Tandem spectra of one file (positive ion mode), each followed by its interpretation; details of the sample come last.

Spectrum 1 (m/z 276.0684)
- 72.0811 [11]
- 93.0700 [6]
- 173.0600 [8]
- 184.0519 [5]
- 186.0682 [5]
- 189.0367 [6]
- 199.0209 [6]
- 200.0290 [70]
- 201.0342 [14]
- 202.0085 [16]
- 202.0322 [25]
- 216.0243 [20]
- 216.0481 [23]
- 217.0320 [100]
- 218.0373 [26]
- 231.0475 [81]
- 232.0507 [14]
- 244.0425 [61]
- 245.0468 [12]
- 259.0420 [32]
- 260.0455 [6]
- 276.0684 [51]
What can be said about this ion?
Fragments: 259.0420 C14H11O3S+, 244.0425 C13H10NO2S+, 231.0475 C13H11O2S+, 217.0320 C12H9O2S+. The ion is C14H14NO3S+. Estimated probability 0.90. Observed at 218 s.

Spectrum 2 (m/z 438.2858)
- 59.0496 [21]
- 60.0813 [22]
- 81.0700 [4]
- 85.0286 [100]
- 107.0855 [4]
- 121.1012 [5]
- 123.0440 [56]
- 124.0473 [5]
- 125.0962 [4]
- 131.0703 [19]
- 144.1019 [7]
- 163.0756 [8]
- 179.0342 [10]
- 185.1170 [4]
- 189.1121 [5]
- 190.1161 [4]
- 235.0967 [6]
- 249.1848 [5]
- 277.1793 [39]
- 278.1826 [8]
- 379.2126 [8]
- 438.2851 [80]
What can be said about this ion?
Fragments: 277.1793 C17H25O3+, 131.0703 C6H11O3+, 123.0440 C7H7O2+, 85.0286 C4H5O2+, 60.0813 C3H10N+, 59.0496 C3H7O+. acylcarnitine; CAR 17:4;O2; C24H39NO6; [M+H]+. Observed at 221 s.

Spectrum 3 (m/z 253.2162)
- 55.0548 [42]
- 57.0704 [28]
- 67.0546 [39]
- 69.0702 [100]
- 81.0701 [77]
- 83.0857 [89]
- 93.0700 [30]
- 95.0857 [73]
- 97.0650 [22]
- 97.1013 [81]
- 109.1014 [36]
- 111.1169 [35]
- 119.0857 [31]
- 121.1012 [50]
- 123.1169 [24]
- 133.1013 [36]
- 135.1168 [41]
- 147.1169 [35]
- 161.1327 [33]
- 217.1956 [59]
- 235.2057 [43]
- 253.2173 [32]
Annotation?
The ion is C16H29O2+. Likely class: Fatty Acyls. Estimated probability 1.00. Observed at 236 s.

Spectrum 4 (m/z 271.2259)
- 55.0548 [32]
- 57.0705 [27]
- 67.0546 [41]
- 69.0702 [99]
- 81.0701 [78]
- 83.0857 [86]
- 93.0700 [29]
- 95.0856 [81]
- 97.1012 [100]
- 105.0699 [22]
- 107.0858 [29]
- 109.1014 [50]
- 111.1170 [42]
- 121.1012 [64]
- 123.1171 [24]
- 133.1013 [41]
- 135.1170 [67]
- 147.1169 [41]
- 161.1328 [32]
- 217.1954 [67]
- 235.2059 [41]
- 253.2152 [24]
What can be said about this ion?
Peaks explained: 97.1012 C7H13+, 95.0856 C7H11+, 83.0857 C6H11+, 69.0702 C5H9+. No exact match. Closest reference: 16-hydroxypalmitic acid, O=C(O)CCCCCCCCCCCCCCCO ([M+H]+ 273.2424), shifted by -2.0157 (-H2). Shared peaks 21, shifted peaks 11. So [M+H]+ of C16H30O3. Suggests two fewer hydrogens (one more ring or double bond). The scaffold is a hypothesis. Observed at 236 s.

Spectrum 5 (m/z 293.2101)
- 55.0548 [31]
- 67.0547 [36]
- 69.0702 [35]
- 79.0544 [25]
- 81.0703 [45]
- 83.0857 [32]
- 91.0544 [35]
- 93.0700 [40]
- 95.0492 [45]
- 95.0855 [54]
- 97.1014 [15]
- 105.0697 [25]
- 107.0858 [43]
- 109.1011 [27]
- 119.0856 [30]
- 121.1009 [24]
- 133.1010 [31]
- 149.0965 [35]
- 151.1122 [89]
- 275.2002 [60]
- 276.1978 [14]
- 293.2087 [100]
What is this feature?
No annotation. Observed at 237 s.

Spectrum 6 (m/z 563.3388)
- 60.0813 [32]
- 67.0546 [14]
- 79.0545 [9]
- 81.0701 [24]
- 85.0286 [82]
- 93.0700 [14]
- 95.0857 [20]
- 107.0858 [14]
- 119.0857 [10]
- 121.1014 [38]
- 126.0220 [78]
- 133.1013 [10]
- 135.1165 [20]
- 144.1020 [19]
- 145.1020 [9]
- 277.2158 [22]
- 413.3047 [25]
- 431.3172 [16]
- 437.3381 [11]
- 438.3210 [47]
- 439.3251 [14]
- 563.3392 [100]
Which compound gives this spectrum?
Likely formula C27H50N2O8S ([M+H]+, ion C27H51N2O8S+). Estimated probability 0.94. Observed at 238 s.
Candidates for C27H50N2O8S [M+H]+, with the chance of each: C[N+](C)(C)CC(CC(=O)[O-])OC(=O)CCCCCCCC=CCCCCCCCC(=O)NCCS(=O)(=O)O (in silico) 0.19; not listed 0.81

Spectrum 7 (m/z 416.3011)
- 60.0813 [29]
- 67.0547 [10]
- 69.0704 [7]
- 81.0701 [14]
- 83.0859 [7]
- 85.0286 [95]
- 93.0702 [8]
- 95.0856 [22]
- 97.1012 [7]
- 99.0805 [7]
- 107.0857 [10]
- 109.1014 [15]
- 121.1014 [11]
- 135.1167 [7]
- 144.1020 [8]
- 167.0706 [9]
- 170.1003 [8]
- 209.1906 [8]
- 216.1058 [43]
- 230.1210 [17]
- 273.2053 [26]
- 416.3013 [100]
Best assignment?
Peaks explained: 273.2053 C15H29O4+, 95.0856 C7H11+, 85.0286 C4H5O2+, 60.0813 C3H10N+. [M+H]+ of CAR 15:1;O2, C22H41NO6 (rule-based lipid annotation). Only the carbons, unsaturation and extra oxygens of the chain are known. Observed at 240 s.

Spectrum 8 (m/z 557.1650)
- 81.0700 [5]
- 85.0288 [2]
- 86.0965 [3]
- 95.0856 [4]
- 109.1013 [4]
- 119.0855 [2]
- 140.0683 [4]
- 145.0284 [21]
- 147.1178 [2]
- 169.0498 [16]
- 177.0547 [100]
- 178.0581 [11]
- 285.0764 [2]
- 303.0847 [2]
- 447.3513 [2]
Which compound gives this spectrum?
The ion is C28H29O12+. Likely class: Cinnamic acids and derivatives. Estimated probability 0.91. Observed at 250 s.

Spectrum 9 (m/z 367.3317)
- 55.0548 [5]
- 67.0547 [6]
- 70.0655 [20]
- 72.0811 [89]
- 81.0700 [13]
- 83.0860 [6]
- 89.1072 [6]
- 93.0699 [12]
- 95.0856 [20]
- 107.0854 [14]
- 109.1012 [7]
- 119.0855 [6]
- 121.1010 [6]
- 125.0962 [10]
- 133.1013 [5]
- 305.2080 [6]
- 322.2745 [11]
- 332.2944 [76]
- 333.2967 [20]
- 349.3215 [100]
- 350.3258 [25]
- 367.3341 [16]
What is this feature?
The ion is C22H43N2O2+. Estimated probability 0.99. Observed at 251 s.

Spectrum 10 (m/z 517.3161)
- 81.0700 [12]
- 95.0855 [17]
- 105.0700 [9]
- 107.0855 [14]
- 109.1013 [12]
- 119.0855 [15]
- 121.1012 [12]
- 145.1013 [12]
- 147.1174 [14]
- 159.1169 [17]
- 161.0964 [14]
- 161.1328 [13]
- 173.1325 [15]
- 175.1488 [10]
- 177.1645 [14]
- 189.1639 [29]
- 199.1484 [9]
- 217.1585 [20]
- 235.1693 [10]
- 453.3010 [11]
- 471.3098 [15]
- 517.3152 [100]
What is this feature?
Tentative composition C30H45O7+. Estimated probability 0.50. Observed at 253 s.
Candidates for C30H44O7 [M+H]+, with the chance of each: CC1(C(=O)O)CCC2(C)CCC3(C)C(=CC(=O)C4C(C)(CC(=O)O)C(C(C)(C)C(=O)O)CCC43C)C2C1 0.10; not listed 0.90

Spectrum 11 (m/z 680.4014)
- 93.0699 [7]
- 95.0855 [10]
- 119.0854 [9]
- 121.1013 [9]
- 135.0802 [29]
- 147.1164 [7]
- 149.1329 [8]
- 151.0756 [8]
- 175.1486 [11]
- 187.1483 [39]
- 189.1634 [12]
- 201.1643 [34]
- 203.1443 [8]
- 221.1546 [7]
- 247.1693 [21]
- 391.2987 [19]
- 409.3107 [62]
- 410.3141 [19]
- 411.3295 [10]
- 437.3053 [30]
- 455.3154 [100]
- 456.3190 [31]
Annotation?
Fragment formulas: 455.3154 C29H43O4+, 409.3107 C28H41O2+, 187.1483 C14H19+. Likely formula C36H54O11 ([M+NH4]+, ion C36H58NO11+). Estimated probability 0.98. Observed at 256 s.

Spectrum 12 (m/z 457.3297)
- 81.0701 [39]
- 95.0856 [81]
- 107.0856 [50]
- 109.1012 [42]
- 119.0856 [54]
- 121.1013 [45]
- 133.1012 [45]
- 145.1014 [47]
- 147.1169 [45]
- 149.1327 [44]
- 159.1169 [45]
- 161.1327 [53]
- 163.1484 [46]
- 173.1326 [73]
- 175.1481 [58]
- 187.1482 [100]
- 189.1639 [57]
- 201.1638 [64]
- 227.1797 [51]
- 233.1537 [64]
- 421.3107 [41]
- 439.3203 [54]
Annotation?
Assigned ions: 233.1537 C15H21O2+, 187.1482 C14H19+, 173.1326 C13H17+, 95.0856 C7H11+. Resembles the [M+H]+ spectrum of Platanic acid (CC(=O)C1CCC2(C(=O)O)CCC3(C)C(CCC4C5(C)CCC(O)C(C)(C)C5CCC43C)C12, m/z 459.3469); the precursor differs by -H2. 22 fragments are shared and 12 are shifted. Formula C29H44O4, [M+H]+. Likely change: two fewer hydrogens (one more ring or double bond). The link is tentative. Observed at 257 s.

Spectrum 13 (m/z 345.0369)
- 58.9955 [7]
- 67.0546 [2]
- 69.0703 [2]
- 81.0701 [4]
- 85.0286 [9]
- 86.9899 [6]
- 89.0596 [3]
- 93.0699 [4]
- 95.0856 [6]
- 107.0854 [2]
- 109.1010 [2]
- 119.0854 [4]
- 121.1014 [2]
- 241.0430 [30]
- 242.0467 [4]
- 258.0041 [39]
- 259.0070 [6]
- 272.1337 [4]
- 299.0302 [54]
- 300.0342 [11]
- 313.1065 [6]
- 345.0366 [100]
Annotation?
Main product ions: 299.0302 C15H11N2OS2+, 258.0041 C13H8NOS2+, 241.0430 C13H9N2OS+, 86.9899 C3H3OS+, 85.0286 C4H5O2+, 58.9955 C2H3S+. Likely formula C16H12N2O3S2 ([M+H]+, ion C16H13N2O3S2+). Estimated probability 0.91. Observed at 260 s.
Candidates for C16H12N2O3S2 [M+H]+, with the chance of each: O=C(O)C1CSC(C2=NC3=CC(C=c4cc(O)ccc4=C3)S2)=N1 0.08; COc1ccc2c(ccc3nc(C4=NC(C(=O)O)CS4)sc32)c1 (in silico) 0.05; not listed 0.87

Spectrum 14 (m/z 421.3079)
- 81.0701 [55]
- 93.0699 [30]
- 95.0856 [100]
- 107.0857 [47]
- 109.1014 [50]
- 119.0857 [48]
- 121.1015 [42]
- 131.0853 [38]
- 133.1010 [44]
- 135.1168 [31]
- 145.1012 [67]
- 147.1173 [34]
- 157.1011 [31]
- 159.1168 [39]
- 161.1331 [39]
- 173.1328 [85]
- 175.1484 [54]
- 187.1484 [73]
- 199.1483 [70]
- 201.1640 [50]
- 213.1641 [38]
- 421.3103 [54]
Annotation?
The ion is C29H41O2+. Estimated probability 1.00. May be an in-source fragment of scan 12. Observed at 261 s.

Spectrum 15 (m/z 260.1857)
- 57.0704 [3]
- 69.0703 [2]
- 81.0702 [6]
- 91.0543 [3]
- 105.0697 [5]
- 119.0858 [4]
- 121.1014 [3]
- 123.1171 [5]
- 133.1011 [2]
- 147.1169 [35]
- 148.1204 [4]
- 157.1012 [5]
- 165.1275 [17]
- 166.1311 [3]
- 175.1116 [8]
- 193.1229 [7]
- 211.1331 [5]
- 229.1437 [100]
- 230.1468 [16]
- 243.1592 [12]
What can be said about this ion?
Likely formula C13H22O4 ([M+NH4]+, ion C13H26NO4+). Estimated probability 0.98. Observed at 264 s.

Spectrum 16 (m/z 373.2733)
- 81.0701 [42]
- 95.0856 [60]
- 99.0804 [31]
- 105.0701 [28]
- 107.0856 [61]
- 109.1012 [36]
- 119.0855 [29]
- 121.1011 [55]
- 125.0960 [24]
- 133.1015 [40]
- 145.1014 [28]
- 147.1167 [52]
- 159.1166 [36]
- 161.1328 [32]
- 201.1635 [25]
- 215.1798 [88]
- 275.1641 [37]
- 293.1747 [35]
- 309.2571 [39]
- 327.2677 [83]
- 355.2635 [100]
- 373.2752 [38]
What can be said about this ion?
Tentative composition C24H37O3+. Estimated probability 0.80. Observed at 267 s.

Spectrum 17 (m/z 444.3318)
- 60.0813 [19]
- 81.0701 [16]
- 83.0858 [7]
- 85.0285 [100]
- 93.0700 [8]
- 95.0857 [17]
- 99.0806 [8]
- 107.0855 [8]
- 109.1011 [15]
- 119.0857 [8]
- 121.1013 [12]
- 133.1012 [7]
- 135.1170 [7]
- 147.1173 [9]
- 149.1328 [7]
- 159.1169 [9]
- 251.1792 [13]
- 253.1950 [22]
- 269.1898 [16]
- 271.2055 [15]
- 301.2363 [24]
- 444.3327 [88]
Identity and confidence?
Fragment formulas: 301.2363 C17H33O4+, 85.0285 C4H5O2+. acylcarnitine; CAR 17:1;O2; C24H45NO6; [M+H]+. Observed at 270 s.

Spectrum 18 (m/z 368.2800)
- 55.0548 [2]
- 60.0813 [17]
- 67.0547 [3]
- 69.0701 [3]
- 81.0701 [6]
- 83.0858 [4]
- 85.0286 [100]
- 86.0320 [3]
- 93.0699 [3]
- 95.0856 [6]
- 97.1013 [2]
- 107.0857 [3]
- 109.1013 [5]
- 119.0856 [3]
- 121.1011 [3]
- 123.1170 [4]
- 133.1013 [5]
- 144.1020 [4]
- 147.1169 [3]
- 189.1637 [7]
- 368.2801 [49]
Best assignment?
The ion is C21H38NO4+. Likely class: Fatty Acyls. Estimated probability 1.00. Observed at 276 s.

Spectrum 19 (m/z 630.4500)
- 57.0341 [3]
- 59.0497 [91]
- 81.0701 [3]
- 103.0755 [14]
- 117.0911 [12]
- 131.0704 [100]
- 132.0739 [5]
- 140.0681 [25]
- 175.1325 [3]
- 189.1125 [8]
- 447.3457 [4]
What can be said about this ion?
No annotation. Observed at 277 s.

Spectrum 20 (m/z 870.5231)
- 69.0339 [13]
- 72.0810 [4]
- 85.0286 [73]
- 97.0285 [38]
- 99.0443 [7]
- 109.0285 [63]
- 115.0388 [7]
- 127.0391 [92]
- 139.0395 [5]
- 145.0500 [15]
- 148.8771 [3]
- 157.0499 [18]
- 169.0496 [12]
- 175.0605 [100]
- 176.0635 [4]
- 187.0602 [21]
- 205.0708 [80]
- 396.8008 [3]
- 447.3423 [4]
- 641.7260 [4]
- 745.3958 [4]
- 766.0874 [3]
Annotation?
Likely formula C45H72O15 ([M+NH4]+, ion C45H76NO15+). Estimated probability 0.90. Observed at 280 s.

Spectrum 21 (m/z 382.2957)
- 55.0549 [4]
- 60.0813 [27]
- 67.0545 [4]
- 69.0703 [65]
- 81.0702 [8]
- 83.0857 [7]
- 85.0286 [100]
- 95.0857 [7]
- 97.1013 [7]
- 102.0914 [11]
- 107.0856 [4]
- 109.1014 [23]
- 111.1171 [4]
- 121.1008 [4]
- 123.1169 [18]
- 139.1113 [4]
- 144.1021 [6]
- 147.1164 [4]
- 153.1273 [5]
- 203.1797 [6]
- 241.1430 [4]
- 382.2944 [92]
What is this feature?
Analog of CAR 18:2; mass difference -42.0470, -C3H6. (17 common, 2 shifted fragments) That gives C22H39NO4 ([M+H]+). Suggests C3H6 fewer (shorter chain). The scaffold is a hypothesis. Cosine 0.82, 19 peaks. Observed at 280 s.

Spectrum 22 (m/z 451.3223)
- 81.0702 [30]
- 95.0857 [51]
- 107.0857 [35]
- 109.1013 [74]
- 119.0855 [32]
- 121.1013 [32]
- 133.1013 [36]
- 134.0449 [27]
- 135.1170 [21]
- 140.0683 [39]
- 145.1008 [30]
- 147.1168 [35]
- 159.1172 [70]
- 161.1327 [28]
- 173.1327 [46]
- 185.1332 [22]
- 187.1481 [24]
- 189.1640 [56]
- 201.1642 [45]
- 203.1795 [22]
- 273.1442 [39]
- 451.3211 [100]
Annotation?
Assigned ions: 159.1172 C12H15+, 109.1013 C8H13+. The ion is C30H43O3+. Estimated probability 1.00. Observed at 282 s.

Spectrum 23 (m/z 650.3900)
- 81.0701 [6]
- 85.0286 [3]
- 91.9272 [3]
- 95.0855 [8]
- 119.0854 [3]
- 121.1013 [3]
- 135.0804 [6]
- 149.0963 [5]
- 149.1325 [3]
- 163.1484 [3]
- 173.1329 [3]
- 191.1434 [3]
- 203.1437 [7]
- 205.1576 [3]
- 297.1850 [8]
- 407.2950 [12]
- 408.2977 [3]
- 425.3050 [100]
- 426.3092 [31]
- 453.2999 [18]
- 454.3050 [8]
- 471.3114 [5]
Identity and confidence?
Peaks explained: 453.2999 C29H41O4+, 425.3050 C28H41O3+, 407.2950 C28H39O2+, 297.1850 C20H25O2+. Likely formula C35H52O10 ([M+NH4]+, ion C35H56NO10+). Estimated probability 0.98. Observed at 283 s.

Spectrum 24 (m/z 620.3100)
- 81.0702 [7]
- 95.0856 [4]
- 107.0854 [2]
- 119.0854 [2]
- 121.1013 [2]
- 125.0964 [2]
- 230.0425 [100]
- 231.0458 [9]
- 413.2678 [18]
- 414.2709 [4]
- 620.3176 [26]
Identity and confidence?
No confident match or formula. Observed at 292 s.

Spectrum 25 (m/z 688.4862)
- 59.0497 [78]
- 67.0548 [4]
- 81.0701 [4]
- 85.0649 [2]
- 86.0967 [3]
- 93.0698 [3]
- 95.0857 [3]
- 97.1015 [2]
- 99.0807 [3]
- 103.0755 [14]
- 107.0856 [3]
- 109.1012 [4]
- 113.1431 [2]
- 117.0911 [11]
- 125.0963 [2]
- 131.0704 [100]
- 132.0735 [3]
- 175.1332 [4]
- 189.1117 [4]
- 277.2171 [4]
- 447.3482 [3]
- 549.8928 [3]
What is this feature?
Fragments: 189.1117 C9H17O4+, 131.0704 C6H11O3+, 117.0911 C6H13O2+, 103.0755 C5H11O2+, 81.0701 C6H9+, 59.0497 C3H7O+. Likely formula C33H66O13 ([M+NH4]+, ion C33H70NO13+). Likely class: Organooxygen compounds. Estimated probability 0.94. Observed at 294 s.
Candidates for C33H66O13 [M+NH4]+, with the chance of each: CC(O)COC(C)COC(C)COC(C)COC(C)COC(C)COC(C)COC(C)COC(C)COC(C)COC(C)C(=O)O (in silico) 0.10; CC(O)COC(C)COC(C)COC(C)COC(C)COC(C)COC(C)COC(C)COC(C)COC(C)COCCC(=O)O 0.08; not listed 0.82

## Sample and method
Source: Mus musculus
Acquired on: Q Exactive
Preparation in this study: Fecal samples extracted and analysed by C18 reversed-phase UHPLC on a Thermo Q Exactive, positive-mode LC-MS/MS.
Method: C18 RP UHPLC, Q Exactive, positive mode
Strain: C57BL/6N
Time: day 4 of sleep disruption
Latitude and longitude as deposited: 42.06 N, 87.67 W
Treatment: sleep disruption
Medium: regular chow diet
Material: feces
Title: ONR MouseStudy
Accession: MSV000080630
